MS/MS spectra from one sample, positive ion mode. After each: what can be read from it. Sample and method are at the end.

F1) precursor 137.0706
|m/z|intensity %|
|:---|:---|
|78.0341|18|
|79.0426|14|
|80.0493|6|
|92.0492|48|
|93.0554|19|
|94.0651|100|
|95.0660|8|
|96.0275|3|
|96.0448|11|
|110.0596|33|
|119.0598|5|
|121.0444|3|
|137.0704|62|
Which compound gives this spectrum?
Ion formula C7H9N2O+; adduct and structure open. Class: Pyridines and derivatives. RT 0.2 min.
Possible structures for C7H9N2O [M]+ (probability): 1-Methylnicotinamide, C[n+]1cccc(C(N)=O)c1 (0.44) | other (0.56)
Peak formulas, by exact mass: m/z 78.0341 C5H4N+ (C2H5NO lost) | m/z 80.0493 C5H6N+ (C2H3NO lost) | m/z 92.0492 C6H6N+ (CH3NO lost) | m/z 94.0651 C6H8N+ (HNCO lost) | m/z 96.0448 C5H6NO+ (C2H3N lost) | m/z 110.0596 C6H8NO+ (HCN lost) | m/z 119.0598 C7H7N2+ (H2O lost) | m/z 137.0704 C7H9N2O+ (precursor)

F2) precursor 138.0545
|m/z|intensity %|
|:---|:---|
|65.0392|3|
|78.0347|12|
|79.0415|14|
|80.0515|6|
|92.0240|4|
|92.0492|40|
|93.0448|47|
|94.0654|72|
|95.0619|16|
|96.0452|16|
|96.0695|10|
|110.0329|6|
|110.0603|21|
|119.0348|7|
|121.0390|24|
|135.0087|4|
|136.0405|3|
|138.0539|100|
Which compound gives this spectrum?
Ion formula C7H8NO2+; adduct and structure open. Class: Pyridines and derivatives. RT 0.3 min.
Peak formulas, by exact mass: m/z 65.0392 C5H5+ (C2H3NO2 lost) | m/z 79.0415 C5H5N+• | m/z 92.0492 C6H6N+ (CH2O2 lost) | m/z 94.0654 C6H8N+ (CO2 lost) | m/z 110.0603 C6H8NO+ (CO lost) | m/z 138.0539 C7H8NO2+ (precursor)

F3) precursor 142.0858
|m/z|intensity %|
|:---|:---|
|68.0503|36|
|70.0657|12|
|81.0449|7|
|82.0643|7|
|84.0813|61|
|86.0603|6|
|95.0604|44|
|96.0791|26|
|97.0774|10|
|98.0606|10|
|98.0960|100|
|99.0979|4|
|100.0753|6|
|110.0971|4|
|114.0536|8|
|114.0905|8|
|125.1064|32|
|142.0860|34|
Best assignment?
Ion formula C7H12NO2+; adduct and structure open. May be an in-source fragment. RT 0.3 min.
Peak formulas, by exact mass: m/z 70.0657 C4H8N+ (C3H4O2 lost) | m/z 82.0643 C5H8N+ (C2H4O2 lost) | m/z 84.0813 C5H10N+ (C2H2O2 lost) | m/z 86.0603 C4H8NO+ (C3H4O lost) | m/z 98.0606 C5H8NO+ (C2H4O lost) | m/z 98.0960 C6H12N+ (CO2 lost) | m/z 100.0753 C5H10NO+ (C2H2O lost) | m/z 114.0536 C5H8NO2+ (C2H4 lost) | m/z 114.0905 C6H12NO+ (CO lost) | m/z 142.0860 C7H12NO2+ (precursor)

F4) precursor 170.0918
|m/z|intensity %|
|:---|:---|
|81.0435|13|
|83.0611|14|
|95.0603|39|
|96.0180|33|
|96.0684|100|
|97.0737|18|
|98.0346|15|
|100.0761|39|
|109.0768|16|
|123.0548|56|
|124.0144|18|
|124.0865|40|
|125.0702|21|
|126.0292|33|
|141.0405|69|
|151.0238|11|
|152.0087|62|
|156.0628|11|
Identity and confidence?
C7H12N3O2+; most likely C7H11N3O2 as [M+H]+. No structure assigned. RT 0.4 min.
Possible structures for C7H11N3O2 [M+H]+ (probability): 3-methylhistidine, Cn1cncc1CC(N)C(=O)O (0.23) | 1-Methyl-L-histidine, Cn1cnc(CC(N)C(=O)O)c1 (0.06) | other (0.71)
Peak formulas, by exact mass: m/z 81.0435 C4H5N2+ (C3H7NO2 lost) | m/z 95.0603 C5H7N2+ (C2H5NO2 lost) | m/z 96.0180 C3H2N3O+ (C4H10O lost) | m/z 98.0346 C3H4N3O+ (C4H8O lost) | m/z 100.0761 C5H10NO+ (C2H2N2O lost) | m/z 123.0548 C6H7N2O+ (CH5NO lost) | m/z 124.0865 C6H10N3+ (CH2O2 lost) | m/z 125.0702 C6H9N2O+ (CH3NO lost) | m/z 126.0292 C4H4N3O2+ (C3H8 lost)

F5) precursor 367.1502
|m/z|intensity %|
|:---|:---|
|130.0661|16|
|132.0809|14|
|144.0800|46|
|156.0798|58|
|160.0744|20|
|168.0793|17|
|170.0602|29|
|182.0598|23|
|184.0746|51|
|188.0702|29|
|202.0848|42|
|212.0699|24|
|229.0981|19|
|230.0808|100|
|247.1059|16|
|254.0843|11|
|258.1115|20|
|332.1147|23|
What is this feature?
Formula C17H22N2O7 ([M+H]+), rings plus double bonds: 8. No structure assigned. RT 0.5 min.
Peak formulas, by exact mass: m/z 132.0809 C9H10N+ | m/z 144.0800 C10H10N+ | m/z 156.0798 C11H10N+ | m/z 160.0744 C10H10NO+ | m/z 168.0793 C12H10N+ | m/z 170.0602 C11H8NO+ | m/z 182.0598 C12H8NO+ | m/z 184.0746 C12H10NO+ | m/z 188.0702 C11H10NO2+ | m/z 202.0848 C12H12NO2+ | m/z 230.0808 C13H12NO3+ | m/z 247.1059 C13H15N2O3+ | m/z 258.1115 C15H16NO3+

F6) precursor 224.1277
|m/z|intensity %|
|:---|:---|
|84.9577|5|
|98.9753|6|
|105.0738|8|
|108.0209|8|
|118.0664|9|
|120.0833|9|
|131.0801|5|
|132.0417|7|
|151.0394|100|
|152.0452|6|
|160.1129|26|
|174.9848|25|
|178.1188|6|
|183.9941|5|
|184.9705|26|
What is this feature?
Ion formula C12H18NO3+; adduct and structure open. RT 0.8 min.
Peak formulas, by exact mass: m/z 151.0394 C8H7O3+ (C4H11N lost)

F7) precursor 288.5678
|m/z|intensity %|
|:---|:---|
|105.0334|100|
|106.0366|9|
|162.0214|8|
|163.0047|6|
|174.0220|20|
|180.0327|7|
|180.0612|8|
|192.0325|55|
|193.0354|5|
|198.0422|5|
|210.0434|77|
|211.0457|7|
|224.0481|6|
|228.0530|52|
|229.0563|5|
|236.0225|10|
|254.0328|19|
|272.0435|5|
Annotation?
Unassigned. RT 1.6 min.

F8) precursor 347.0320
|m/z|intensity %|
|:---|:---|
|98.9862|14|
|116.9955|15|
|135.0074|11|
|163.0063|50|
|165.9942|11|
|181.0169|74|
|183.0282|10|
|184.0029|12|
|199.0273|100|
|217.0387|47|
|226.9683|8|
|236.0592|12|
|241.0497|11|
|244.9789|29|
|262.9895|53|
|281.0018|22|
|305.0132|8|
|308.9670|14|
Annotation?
Unknown. RT 2.1 min.

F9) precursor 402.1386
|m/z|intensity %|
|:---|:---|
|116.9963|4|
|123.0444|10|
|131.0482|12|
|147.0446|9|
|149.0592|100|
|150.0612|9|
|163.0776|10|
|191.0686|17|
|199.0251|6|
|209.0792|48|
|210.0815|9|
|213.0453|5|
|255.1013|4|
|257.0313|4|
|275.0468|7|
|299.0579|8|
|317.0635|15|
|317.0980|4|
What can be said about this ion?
C17H24NO10+; most likely C17H20O10 as [M+NH4]+. No structure assigned. RT 2.3 min.
Possible structures for C17H20O10 [M+NH4]+ (probability): O=C1CCC(Cc2ccc(O)c(OC3OC(C(=O)O)C(O)C(O)C3O)c2)O1 (0.18) | O=C1CCC(Cc2ccc(OC3OC(C(=O)O)C(O)C(O)C3O)c(O)c2)O1 (0.10) | other (0.72)
Peak formulas, by exact mass: m/z 123.0444 C7H7O2+ | m/z 131.0482 C9H7O+ | m/z 149.0592 C9H9O2+ | m/z 209.0792 C11H13O4+ | m/z 255.1013 C16H15O3+ | m/z 317.0635 C16H13O7+ (CH11NO3 lost)

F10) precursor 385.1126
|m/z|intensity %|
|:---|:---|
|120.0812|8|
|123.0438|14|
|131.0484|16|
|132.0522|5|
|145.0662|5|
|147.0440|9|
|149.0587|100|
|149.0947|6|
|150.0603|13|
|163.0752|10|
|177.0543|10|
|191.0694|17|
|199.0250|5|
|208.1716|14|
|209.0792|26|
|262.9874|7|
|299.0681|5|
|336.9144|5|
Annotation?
Ion formula C17H21O10+; adduct and structure open. RT 2.5 min.
Peak formulas, by exact mass: m/z 123.0438 C7H7O2+ | m/z 131.0484 C9H7O+ | m/z 147.0440 C9H7O2+ | m/z 149.0587 C9H9O2+ | m/z 149.0947 C10H13O+ | m/z 163.0752 C10H11O2+ | m/z 177.0543 C10H9O3+ | m/z 191.0694 C11H11O3+ | m/z 209.0792 C11H13O4+

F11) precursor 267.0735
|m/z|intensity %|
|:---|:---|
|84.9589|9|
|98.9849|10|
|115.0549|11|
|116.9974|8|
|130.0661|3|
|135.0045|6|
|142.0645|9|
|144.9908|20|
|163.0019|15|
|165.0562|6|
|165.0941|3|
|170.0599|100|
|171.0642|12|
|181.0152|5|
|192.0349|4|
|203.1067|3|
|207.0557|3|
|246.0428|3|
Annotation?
C13H12N2NaO3+; most likely C13H12N2O3 as [M+Na]+. No structure assigned. Class: Carboxylic acids and derivatives. RT 3.4 min.
Possible structures for C13H12N2O3 [M+Na]+ (probability): Indolyl-3-acryloylglycine, O=C(O)CNC(=O)C=Cc1c[nH]c2ccccc12 (0.49) | 2-[3-(1H-indol-2-yl)prop-2-enoylamino]acetic acid, O=C(O)CNC(=O)C=Cc1cc2ccccc2[nH]1 (0.18) | other (0.33)
Peak formulas, by exact mass: m/z 135.0045 C5H4NaO3+ | m/z 142.0645 C10H8N+ | m/z 170.0599 C11H8NO+ (C2H4NNaO2 lost)

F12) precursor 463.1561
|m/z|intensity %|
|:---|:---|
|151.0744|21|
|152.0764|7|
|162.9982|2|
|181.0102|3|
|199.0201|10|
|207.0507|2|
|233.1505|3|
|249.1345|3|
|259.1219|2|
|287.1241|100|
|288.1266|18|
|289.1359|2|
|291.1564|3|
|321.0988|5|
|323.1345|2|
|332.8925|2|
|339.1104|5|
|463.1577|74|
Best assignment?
C21H28NaO10+; most likely C21H28O10 as [M+Na]+. No structure assigned. Class: Organooxygen compounds. Another ion of the same compound would help confirm this. RT 3.7 min.
Peak formulas, by exact mass: m/z 151.0744 C9H11O2+ | m/z 199.0201 C6H8NaO6+ | m/z 287.1241 C15H20NaO4+ | m/z 463.1577 C21H28NaO10+ (precursor)

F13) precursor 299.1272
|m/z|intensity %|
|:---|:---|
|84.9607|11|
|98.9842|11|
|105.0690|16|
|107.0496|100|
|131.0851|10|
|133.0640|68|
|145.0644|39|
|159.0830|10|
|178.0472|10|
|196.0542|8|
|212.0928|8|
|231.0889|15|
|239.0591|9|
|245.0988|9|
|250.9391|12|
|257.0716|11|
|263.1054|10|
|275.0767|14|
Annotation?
C18H19O4+; most likely C18H18O4 as [M+H]+. No structure assigned. RT 3.8 min.
Possible structures for C18H18O4 [M+H]+ (probability): Enterolactone, O=C1OCC(Cc2cccc(O)c2)C1Cc1cccc(O)c1 (0.28) | 3,4-bis[(4-hydroxyphenyl)methyl]oxolan-2-one, O=C1OCC(Cc2ccc(O)cc2)C1Cc1ccc(O)cc1 (0.07) | other (0.65)
Peak formulas, by exact mass: m/z 105.0690 C8H9+ | m/z 107.0496 C7H7O+ | m/z 131.0851 C10H11+ | m/z 133.0640 C9H9O+ | m/z 145.0644 C10H9O+ | m/z 263.1054 C18H15O2+ (2 H2O lost)

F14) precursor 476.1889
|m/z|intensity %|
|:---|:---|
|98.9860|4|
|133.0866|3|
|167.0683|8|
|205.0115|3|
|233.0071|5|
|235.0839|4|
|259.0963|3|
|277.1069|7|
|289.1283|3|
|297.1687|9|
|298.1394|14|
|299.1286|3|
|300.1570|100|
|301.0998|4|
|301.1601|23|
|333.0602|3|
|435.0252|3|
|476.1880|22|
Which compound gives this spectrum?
C22H31NNaO9+; most likely C22H31NO9 as [M+Na]+. No structure assigned. Class: Organooxygen compounds. Another ion of the same compound would help confirm this. RT 3.8 min.
Peak formulas, by exact mass: m/z 167.0683 C7H12NaO3+ | m/z 277.1069 C15H17O5+ | m/z 297.1687 C16H25O5+ | m/z 298.1394 C16H21NNaO3+ | m/z 300.1570 C16H23NNaO3+ | m/z 476.1880 C22H31NNaO9+ (precursor)

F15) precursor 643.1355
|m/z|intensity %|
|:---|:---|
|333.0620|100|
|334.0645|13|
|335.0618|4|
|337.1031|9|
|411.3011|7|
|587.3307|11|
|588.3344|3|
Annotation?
Ion formula C24H28N8NaO8S2+; adduct and structure open. RT 3.9 min.

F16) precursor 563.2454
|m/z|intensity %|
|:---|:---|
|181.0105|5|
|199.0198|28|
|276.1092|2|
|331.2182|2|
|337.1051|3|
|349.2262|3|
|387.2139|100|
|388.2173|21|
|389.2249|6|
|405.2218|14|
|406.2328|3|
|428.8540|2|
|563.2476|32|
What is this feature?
C27H40NaO11+; most likely C27H40O11 as [M+Na]+. No structure assigned. RT 4.1 min.
Possible structures for C27H40O11 [M+Na]+ (probability): Tetrahydroaldosterone-3-glucuronide, CC12CCC(OC3OC(C(=O)O)C(O)C(O)C3O)CC1CCC1C2C2CC3(C(O)O2)C(C(=O)CO)CCC13 (0.16) | CC12CCC(O)CC1CCC1C2C(=O)CC2(C)C1CCC2(O)C(=O)COC1OC(C(=O)O)C(O)C(O)C1O (0.12) | other (0.72)
Peak formulas, by exact mass: m/z 181.0105 C6H6NaO5+ | m/z 199.0198 C6H8NaO6+ | m/z 387.2139 C21H32NaO5+ | m/z 405.2218 C21H34NaO6+ | m/z 563.2476 C27H40NaO11+ (precursor)

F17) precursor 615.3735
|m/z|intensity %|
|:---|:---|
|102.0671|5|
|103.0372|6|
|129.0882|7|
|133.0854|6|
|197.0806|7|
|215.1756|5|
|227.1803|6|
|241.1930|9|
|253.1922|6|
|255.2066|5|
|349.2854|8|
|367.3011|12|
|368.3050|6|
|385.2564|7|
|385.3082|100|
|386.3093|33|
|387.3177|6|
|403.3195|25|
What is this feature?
C32H55O11+; most likely C32H54O11 as [M+H]+. No structure assigned. Class: Steroids and steroid derivatives. RT 4.7 min.
Peak formulas, by exact mass: m/z 133.0854 C6H13O3+ | m/z 197.0806 C10H13O4+ | m/z 241.1930 C18H25+ | m/z 385.2564 C21H37O6+ | m/z 385.3082 C26H41O2+ | m/z 403.3195 C26H43O3+

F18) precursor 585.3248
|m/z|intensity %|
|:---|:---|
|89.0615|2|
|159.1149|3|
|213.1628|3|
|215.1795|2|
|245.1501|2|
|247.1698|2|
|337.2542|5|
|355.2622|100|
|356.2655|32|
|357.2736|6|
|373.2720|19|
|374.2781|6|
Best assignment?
[M+H]+, C30H48O11, CC(CCC(=O)O)C1CCC2C3C(O)CC4CC(OC5OC(C(=O)O)C(O)C(O)C5O)CCC4(C)C3CC(O)C12C, Cholic acid glucuronide [level 2] Stereochemistry is not determined. Class: Lipids and lipid-like molecules > Steroids and steroid derivatives. RT 4.7 min.
Peak formulas, by exact mass: m/z 213.1628 C16H21+ | m/z 215.1795 C16H23+ | m/z 355.2622 C24H35O2+ | m/z 373.2720 C24H37O3+

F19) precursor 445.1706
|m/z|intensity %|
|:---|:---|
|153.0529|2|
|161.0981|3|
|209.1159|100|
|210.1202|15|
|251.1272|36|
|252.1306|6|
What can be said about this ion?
C20H29O11+; most likely C20H28O11 as [M+H]+. No structure assigned. RT 4.8 min.
Possible structures for C20H28O11 [M+H]+ (probability): CCCCCc1oc(CCC(=O)OC2OC(C(=O)O)C(O)C(O)C2O)c(C(=O)O)c1C (in silico) (0.11) | other (0.89)
Peak formulas, by exact mass: m/z 209.1159 C12H17O3+ | m/z 251.1272 C14H19O4+

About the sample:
Source: Homo sapiens
Mass spectrometer: impact
Sample metadata: material: Urine; clinical group: type 1 diabetes; method: C18 RP-UHPLC, positive mode, Bruker Maxis Impact
Title: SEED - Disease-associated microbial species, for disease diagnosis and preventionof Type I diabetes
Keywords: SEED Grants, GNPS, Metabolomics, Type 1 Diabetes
